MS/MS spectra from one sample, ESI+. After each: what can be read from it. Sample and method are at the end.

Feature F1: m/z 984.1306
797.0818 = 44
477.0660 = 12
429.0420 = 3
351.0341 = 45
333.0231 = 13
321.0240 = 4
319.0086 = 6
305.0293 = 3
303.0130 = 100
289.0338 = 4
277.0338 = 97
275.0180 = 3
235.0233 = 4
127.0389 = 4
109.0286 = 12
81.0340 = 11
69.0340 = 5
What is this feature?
Composition C42H34NO27+; not identified further. Likely class: Tannins. Retention time: 4.3 min.
Possible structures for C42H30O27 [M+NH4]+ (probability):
8% COC(=O)C(=O)CC1C(=O)OC2C3COC(=O)c4cc(O)c(O)c(O)c4-c4c(cc(O)c(O)c4O)C(=O)OC2C(OC(=O)c2cc(O)c(O)c4c2C1C(=O)O4)C(OC(=O)c1cc(O)c(O)c(O)c1)O3
4% COC(=O)C1(O)C(=O)C2=C3C(=O)OC(C2O)C(C2OC(=O)c4cc(O)c(O)c(O)c4-c4c(cc(O)c(O)c4O)C(=O)OCC2OC(=O)c2cc(O)c(O)c(O)c2)OC(=O)c2cc(O)c(O)c(O)c2C31
88% something else
Peaks:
69.0340: C4H5O+
81.0340: C5H5O+
109.0286: C6H5O2+
127.0389: C6H7O3+
277.0338: C13H9O7+
333.0231: C15H9O9+
351.0341: C15H11O10+
477.0660: C21H17O13+
797.0818: C35H25O22+

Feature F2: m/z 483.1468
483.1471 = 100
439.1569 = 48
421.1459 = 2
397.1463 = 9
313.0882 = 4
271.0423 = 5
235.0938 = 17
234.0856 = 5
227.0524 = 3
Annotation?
C20H28NaO12+; most likely C20H28O12 as [M+Na]+. No structure assigned. Retention time: 3.9 min.
Possible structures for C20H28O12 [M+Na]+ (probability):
15% COc1cc(CCCO)cc(OC)c1OC1OC(COC(=O)CC(=O)O)C(O)C(O)C1O (in silico)
85% something else
Peaks:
227.0524: C8H12NaO6+
234.0856: C11H15NaO4+•
235.0938: C11H16NaO4+
271.0423: C9H12NaO8+
397.1463: C17H26NaO9+
439.1569: C19H28NaO10+
483.1471: precursor

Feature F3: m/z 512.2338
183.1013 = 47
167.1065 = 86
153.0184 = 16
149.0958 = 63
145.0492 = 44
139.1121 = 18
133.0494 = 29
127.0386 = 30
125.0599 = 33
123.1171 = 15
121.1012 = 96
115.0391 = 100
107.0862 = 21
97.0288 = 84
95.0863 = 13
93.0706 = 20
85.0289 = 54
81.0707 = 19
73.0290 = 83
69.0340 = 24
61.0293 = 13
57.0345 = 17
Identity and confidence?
C21H38NO13+; most likely C21H34O13 as [M+NH4]+. No structure assigned. Retention time: 4.4 min.
Peaks:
57.0345: C3H5O+
61.0293: C2H5O2+
69.0340: C4H5O+
73.0290: C3H5O2+
81.0707: C6H9+
85.0289: C4H5O2+
93.0706: C7H9+
95.0863: C7H11+
97.0288: C5H5O2+
107.0862: C8H11+
115.0391: C5H7O3+
121.1012: C9H13+
123.1171: C9H15+
125.0599: C7H9O2+
127.0386: C6H7O3+
133.0494: C5H9O4+
139.1121: C9H15O+
145.0492: C6H9O4+
149.0958: C10H13O+
153.0184: C7H5O4+
167.1065: C10H15O2+
183.1013: C10H15O3+

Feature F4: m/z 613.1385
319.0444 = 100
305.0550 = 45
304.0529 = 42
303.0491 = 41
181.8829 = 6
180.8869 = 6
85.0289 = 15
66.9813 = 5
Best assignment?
Composition C26H29O17+; not identified further. Likely class: Flavonoids. Retention time: 4.0 min.
Peaks:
85.0289: C4H5O2+
303.0491: C15H11O7+
319.0444: C15H11O8+

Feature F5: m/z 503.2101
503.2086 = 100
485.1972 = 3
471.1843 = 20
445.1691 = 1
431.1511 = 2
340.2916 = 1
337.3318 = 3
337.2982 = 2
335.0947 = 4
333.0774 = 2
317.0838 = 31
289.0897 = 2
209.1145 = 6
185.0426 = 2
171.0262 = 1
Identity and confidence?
C21H36NaO12+; most likely C21H36O12 as [M+Na]+. No structure assigned. Retention time: 4.3 min.
Peaks:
185.0426: C6H10NaO5+
209.1145: C10H18NaO3+
289.0897: C10H18NaO8+
317.0838: C11H18NaO9+
335.0947: C11H20NaO10+
431.1511: C17H28NaO11+
471.1843: C20H32NaO11+
503.2086: precursor

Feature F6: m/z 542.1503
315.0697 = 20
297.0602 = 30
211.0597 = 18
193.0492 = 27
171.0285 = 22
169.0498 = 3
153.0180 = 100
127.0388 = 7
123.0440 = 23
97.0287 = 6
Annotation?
C23H28NO14+; most likely C23H24O14 as [M+NH4]+. No structure assigned. Retention time: 3.7 min.
Peaks:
97.0287: C5H5O2+
123.0440: C7H7O2+
127.0388: C6H7O3+
153.0180: C7H5O4+
171.0285: C7H7O5+
193.0492: C10H9O4+
211.0597: C10H11O5+
297.0602: C13H13O8+

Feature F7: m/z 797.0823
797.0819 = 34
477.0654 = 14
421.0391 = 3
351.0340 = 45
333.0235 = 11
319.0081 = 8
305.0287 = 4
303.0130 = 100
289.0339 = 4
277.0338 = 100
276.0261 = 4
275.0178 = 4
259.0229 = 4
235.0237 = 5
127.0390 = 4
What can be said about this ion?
Composition C35H25O22+; not identified further. Likely class: Tannins. Possibly an in-source product of F1. Retention time: 4.3 min.
Peaks:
235.0237: C11H7O6+
275.0178: C13H7O7+
277.0338: C13H9O7+
289.0339: C14H9O7+
333.0235: C15H9O9+
351.0340: C15H11O10+
477.0654: C21H17O13+
797.0819: precursor

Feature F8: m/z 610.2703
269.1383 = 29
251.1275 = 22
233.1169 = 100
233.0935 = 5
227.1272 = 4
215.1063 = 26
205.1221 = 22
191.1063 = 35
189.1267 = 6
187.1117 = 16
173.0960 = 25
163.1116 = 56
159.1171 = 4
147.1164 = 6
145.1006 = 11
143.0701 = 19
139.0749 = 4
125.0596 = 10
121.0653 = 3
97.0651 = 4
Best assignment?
C26H44NO15+; most likely C26H40O15 as [M+NH4]+. No structure assigned. Retention time: 4.2 min.
Peaks:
125.0596: C7H9O2+
143.0701: C7H11O3+
145.1006: C11H13+
147.1164: C11H15+
163.1116: C11H15O+
173.0960: C12H13O+
187.1117: C13H15O+
189.1267: C13H17O+
191.1063: C12H15O2+
205.1221: C13H17O2+
215.1063: C14H15O2+
233.1169: C14H17O3+
251.1275: C14H19O4+
269.1383: C14H21O5+

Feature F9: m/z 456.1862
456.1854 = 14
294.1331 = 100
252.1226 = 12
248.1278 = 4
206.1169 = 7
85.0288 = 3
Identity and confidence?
Best ion formula, uncertain: C21H30NO10+. Retention time: 3.8 min.
Peaks:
206.1169: C12H16NO2+
248.1278: C14H18NO3+
252.1226: C13H18NO4+
294.1331: C15H20NO5+
456.1854: precursor

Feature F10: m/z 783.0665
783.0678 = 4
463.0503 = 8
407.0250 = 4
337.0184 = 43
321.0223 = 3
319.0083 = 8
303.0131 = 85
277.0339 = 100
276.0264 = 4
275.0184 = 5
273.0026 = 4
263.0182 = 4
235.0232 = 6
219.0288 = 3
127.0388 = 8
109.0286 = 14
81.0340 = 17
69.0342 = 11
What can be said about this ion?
Composition C34H23O22+; not identified further. Likely class: Tannins. Retention time: 3.9 min.
Peaks:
69.0342: C4H5O+
81.0340: C5H5O+
109.0286: C6H5O2+
127.0388: C6H7O3+
235.0232: C11H7O6+
275.0184: C13H7O7+
277.0339: C13H9O7+
337.0184: C14H9O10+
463.0503: C20H15O13+
783.0678: precursor

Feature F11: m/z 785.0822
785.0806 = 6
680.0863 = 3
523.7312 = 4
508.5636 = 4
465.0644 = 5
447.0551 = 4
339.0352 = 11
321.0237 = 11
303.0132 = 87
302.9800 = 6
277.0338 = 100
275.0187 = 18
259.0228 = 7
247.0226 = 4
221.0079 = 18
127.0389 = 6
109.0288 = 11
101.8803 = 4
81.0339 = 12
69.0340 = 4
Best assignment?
Composition C34H25O22+; not identified further. Likely class: Tannins. Retention time: 3.9 min.
Peaks:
69.0340: C4H5O+
81.0339: C5H5O+
109.0288: C6H5O2+
127.0389: C6H7O3+
275.0187: C13H7O7+
277.0338: C13H9O7+
321.0237: C14H9O9+
339.0352: C14H11O10+
785.0806: precursor

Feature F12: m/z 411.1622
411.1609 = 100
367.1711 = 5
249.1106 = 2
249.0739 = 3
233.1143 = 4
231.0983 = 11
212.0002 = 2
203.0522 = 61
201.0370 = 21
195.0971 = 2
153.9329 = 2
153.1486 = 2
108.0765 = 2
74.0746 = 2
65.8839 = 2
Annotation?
C18H28NaO9+; most likely C18H28O9 as [M+Na]+. No structure assigned. Retention time: 4.0 min.
Peaks:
201.0370: C6H10NaO6+
203.0522: C6H12NaO6+
233.1143: C12H18NaO3+
249.0739: C11H14NaO5+
411.1609: precursor

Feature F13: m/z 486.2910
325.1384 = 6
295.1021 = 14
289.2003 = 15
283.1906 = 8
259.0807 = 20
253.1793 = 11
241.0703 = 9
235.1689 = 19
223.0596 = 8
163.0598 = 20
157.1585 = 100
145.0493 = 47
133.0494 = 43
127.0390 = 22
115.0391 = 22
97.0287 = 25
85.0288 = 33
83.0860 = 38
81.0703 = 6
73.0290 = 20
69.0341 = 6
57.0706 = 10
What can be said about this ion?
C21H44NO11+; most likely C21H40O11 as [M+NH4]+. No structure assigned. Likely class: Fatty Acyls. Retention time: 4.4 min.
Peaks:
57.0706: C4H9+
69.0341: C4H5O+
73.0290: C3H5O2+
81.0703: C6H9+
83.0860: C6H11+
85.0288: C4H5O2+
97.0287: C5H5O2+
115.0391: C5H7O3+
127.0390: C6H7O3+
133.0494: C5H9O4+
145.0493: C6H9O4+
157.1585: C10H21O+
163.0598: C6H11O5+
223.0596: C11H11O5+
235.1689: C15H23O2+
241.0703: C11H13O6+
253.1793: C15H25O3+
259.0807: C11H15O7+
289.2003: C15H29O5+

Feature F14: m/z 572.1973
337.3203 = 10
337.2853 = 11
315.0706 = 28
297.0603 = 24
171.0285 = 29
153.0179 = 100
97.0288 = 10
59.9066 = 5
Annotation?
C25H34NO14+; most likely C25H30O14 as [M+NH4]+. No structure assigned. Retention time: 4.0 min.
Peaks:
97.0288: C5H5O2+
153.0179: C7H5O4+
171.0285: C7H7O5+
297.0603: C13H13O8+
315.0706: C13H15O9+

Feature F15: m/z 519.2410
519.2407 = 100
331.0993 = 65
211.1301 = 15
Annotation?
Composition C22H40NaO12+; not identified further. Likely class: Fatty Acyls. Retention time: 4.3 min.
Possible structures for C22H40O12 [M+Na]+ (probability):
19% COC(=O)CCCCCCCCOC1OC(CO)C(O)C(O)C1OC1OC(C)C(O)C(O)C1O
6% COC(=O)CCCCCCCCOC1OC(CO)C(O)CC1(O)C1OC(CO)C(O)C(O)C1O
4% COC(=O)CCCCCCCCOC1OC(CO)C(O)C(O)C1OC1CC(O)C(O)C(CO)O1
71% something else
Peaks:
211.1301: C10H20NaO3+
331.0993: C12H20NaO9+
519.2407: precursor

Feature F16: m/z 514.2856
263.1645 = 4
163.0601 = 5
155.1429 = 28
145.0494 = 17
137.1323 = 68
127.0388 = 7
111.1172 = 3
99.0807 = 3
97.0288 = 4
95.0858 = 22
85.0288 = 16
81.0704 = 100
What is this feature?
C22H44NO12+; most likely C22H40O12 as [M+NH4]+. No structure assigned. Retention time: 4.1 min.
Peaks:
81.0704: C6H9+
85.0288: C4H5O2+
95.0858: C7H11+
127.0388: C6H7O3+
137.1323: C10H17+
145.0494: C6H9O4+
155.1429: C10H19O+
163.0601: C6H11O5+

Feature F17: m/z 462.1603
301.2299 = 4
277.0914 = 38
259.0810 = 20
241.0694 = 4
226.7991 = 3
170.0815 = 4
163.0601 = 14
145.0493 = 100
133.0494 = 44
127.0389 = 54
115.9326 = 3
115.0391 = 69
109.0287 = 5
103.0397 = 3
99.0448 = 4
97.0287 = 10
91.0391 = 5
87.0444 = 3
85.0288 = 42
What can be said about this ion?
C19H28NO12+; most likely C19H24O12 as [M+NH4]+. No structure assigned. Retention time: 3.9 min.
Peaks:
85.0288: C4H5O2+
91.0391: C3H7O3+
97.0287: C5H5O2+
109.0287: C6H5O2+
115.0391: C5H7O3+
127.0389: C6H7O3+
133.0494: C5H9O4+
145.0493: C6H9O4+
163.0601: C6H11O5+
259.0810: C11H15O7+
277.0914: C11H17O8+

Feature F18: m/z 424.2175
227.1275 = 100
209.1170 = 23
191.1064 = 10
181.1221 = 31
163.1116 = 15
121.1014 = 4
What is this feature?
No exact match. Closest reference: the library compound, CC1=C(COC2OC(CO)C(O)C(O)C2O)C(C(CO)C(=O)O)CC1 ([M+NH4]+ 380.1915), shifted by +44.0262 (+C2H4O). (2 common, 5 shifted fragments) Ion C18H34NO10+, neutral C18H30O10. The formula is firmer than the structure. Retention time: 4.4 min.
Peaks:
121.1014: C9H13+
163.1116: C11H15O+
181.1221: C11H17O2+
191.1064: C12H15O2+
209.1170: C12H17O3+
227.1275: C12H19O4+

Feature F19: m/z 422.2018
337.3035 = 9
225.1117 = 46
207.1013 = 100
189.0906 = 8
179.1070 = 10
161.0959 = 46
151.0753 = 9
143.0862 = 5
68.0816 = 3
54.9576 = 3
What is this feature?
C18H32NO10+; most likely C18H28O10 as [M+NH4]+. No structure assigned. Retention time: 4.0 min.
Peaks:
143.0862: C11H11+
151.0753: C9H11O2+
161.0959: C11H13O+
179.1070: C11H15O2+
189.0906: C12H13O2+
207.1013: C12H15O3+
225.1117: C12H17O4+

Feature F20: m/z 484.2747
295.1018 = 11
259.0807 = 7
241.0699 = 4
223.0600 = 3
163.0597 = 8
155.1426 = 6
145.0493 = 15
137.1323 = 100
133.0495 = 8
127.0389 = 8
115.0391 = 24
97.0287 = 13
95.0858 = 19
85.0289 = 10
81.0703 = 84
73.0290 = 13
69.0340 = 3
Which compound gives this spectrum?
C21H42NO11+; most likely C21H38O11 as [M+NH4]+. No structure assigned. Retention time: 4.2 min.
Peaks:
73.0290: C3H5O2+
81.0703: C6H9+
85.0289: C4H5O2+
95.0858: C7H11+
97.0287: C5H5O2+
115.0391: C5H7O3+
127.0389: C6H7O3+
133.0495: C5H9O4+
137.1323: C10H17+
145.0493: C6H9O4+
155.1426: C10H19O+
163.0597: C6H11O5+
259.0807: C11H15O7+
295.1018: C11H19O9+

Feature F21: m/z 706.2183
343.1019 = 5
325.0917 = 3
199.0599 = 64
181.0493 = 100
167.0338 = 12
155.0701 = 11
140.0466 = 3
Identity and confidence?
C29H40NO19+; most likely C29H36O19 as [M+NH4]+. No structure assigned. Likely class: Tannins. Retention time: 4.1 min.
Peaks:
155.0701: C8H11O3+
167.0338: C8H7O4+
181.0493: C9H9O4+
199.0599: C9H11O5+
343.1019: C15H19O9+

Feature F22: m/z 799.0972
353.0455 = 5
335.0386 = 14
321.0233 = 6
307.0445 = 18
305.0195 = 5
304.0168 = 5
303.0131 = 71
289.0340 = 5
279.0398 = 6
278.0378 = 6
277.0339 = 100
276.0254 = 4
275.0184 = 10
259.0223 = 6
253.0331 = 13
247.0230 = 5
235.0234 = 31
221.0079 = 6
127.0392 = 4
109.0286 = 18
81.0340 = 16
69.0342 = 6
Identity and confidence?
Composition C35H27O22+; not identified further. Likely class: Tannins. Retention time: 4.3 min.
Peaks:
69.0342: C4H5O+
81.0340: C5H5O+
109.0286: C6H5O2+
127.0392: C6H7O3+
235.0234: C11H7O6+
247.0230: C12H7O6+
275.0184: C13H7O7+
277.0339: C13H9O7+
289.0340: C14H9O7+
307.0445: C14H11O8+
321.0233: C14H9O9+

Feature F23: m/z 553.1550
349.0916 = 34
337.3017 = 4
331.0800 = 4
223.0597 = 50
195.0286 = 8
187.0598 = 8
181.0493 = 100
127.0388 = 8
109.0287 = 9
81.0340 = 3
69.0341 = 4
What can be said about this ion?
C25H29O14+; most likely C25H28O14 as [M+H]+. No structure assigned. Retention time: 4.0 min.
Peaks:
69.0341: C4H5O+
109.0287: C6H5O2+
127.0388: C6H7O3+
181.0493: C9H9O4+
187.0598: C8H11O5+
195.0286: C9H7O5+
223.0597: C11H11O5+
349.0916: C17H17O8+

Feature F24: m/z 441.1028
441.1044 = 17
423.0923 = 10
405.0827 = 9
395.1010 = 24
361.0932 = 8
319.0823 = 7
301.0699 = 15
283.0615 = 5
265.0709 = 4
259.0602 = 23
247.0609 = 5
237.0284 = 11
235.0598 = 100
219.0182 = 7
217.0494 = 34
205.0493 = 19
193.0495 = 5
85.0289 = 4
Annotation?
C19H21O12+; most likely C19H20O12 as [M+H]+. No structure assigned. Likely class: Benzopyrans. Retention time: 4.1 min.
Possible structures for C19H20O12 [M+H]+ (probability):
8% Cc1cc(=O)c2c(O)c(C3OC(COC(=O)CC(=O)O)C(O)C(O)C3O)c(O)cc2o1 (in silico)
6% Cc1cc(=O)c2c(O)cc(O)c(C3OC(COC(=O)CC(=O)O)C(O)C(O)C3O)c2o1 (in silico)
86% something else
Peaks:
85.0289: C4H5O2+
193.0495: C10H9O4+
205.0493: C11H9O4+
217.0494: C12H9O4+
235.0598: C12H11O5+
247.0609: C13H11O5+
259.0602: C14H11O5+
301.0699: C16H13O6+
319.0823: C16H15O7+
361.0932: C18H17O8+
405.0827: C19H17O10+
423.0923: C19H19O11+
441.1044: precursor

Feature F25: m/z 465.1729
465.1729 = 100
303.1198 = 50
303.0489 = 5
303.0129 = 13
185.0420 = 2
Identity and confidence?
C21H30NaO10+; most likely C21H30O10 as [M+Na]+. No structure assigned. Retention time: 3.9 min.
Peaks:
185.0420: C6H10NaO5+
303.0489: C13H12NaO7+
303.1198: C15H20NaO5+
465.1729: precursor

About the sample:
Source: Pelargonium
Mass spectrometer: Orbitrap Fusion
This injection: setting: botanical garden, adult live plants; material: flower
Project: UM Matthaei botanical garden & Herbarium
